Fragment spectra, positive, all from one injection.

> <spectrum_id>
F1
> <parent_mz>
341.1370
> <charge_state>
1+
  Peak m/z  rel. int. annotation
   137.060        100  C8H9O2+
   291.101         13 C19H15O3+ (loss of CH6O2)
   138.065         12
   341.141         12 precursor
   309.112          9 C19H17O4+ (loss of CH4O)
   163.075          9 C10H11O2+
   323.127          8 C20H19O4+ (loss of H2O)
   147.044          7  C9H7O2+
   187.078          7
   217.089          6
   175.077          5
   105.035          5   C7H5O+
   131.051          4
   263.110          4
END
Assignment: Composition C20H21O5+; not identified further. RT = 3.5 min

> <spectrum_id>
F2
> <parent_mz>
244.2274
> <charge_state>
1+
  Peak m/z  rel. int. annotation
   244.227        100 precursor
   198.222         73 C13H28N+ (loss of CH2O2)
   128.144         14  C8H18N+
   199.225         13
    83.086          8   C6H11+
   114.128          8  C7H16N+
   199.148          4
END
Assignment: Ion C14H30NO2+, likely [M+H]+ of C14H29NO2; structure open. Class: Carboxylic acids and derivatives. RT = 3.5 min

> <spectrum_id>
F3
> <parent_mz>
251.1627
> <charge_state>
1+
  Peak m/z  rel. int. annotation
   251.166        100 precursor
    85.065         16   C5H9O+
   233.153         11 C15H21O2+ (loss of H2O)
   121.103          8
    93.070          8    C7H9+
   104.107          7
    81.071          6    C6H9+
    95.087          6   C7H11+
   209.136          5
   205.162          5
   228.917          4
   105.071          4
   229.078          4
   149.098          4
END
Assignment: Composition C15H23O3+; not identified further. RT = 3.5 min

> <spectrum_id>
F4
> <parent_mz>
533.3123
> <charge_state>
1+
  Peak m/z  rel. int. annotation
   279.123        100 C15H19O5+
   173.133         90  C13H17+
   159.117         65  C12H15+
   185.132         52  C14H17+
   133.101         52
   171.117         50  C13H15+
   233.117         50 C14H17O3+
   187.112         49 C13H15O+
   189.127         49 C13H17O+
   187.148         47  C14H19+
   147.117         46  C11H15+
   107.086         46   C8H11+
   119.086         41   C9H11+
   145.101         37  C11H13+
END
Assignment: Ion C30H45O8+, likely [M+H]+ of C30H44O8; structure open. RT = 3.5 min

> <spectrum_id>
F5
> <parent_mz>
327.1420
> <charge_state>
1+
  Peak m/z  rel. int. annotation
   327.141        100 precursor
   223.094         33 C10H16NaO4+
   213.073         20 C8H14NaO5+
   224.097          4
   214.077          3
   131.049          2   C9H7O+
   137.059          2  C8H9O2+
   127.037          2 C4H8NaO3+
   223.074          2
END
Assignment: Ion C14H24NaO7+, likely [M+Na]+ of C14H24O7; structure open. RT = 3.5 min.
Possible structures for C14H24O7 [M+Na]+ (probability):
  CCOC(=O)CC(C)OC(=O)CC(C)OC(=O)CC(C)O: 0.35
  something else: 0.65

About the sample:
Organism listed for the study: Homo sapiens
MS platform: Q Exactive
Preparation in this study: Soil swab extracts analysed by LC-MS/MS on a Q Exactive; injection blanks and an extraction blank included.
Setting: pine forest
Time: 0 days since placement
Material: soil beneath corpse left hip
Treatment: corpse decomposition
Health: pre rupture
Project: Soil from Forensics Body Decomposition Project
Tags: Corpse, Swab, Decomposition
Repository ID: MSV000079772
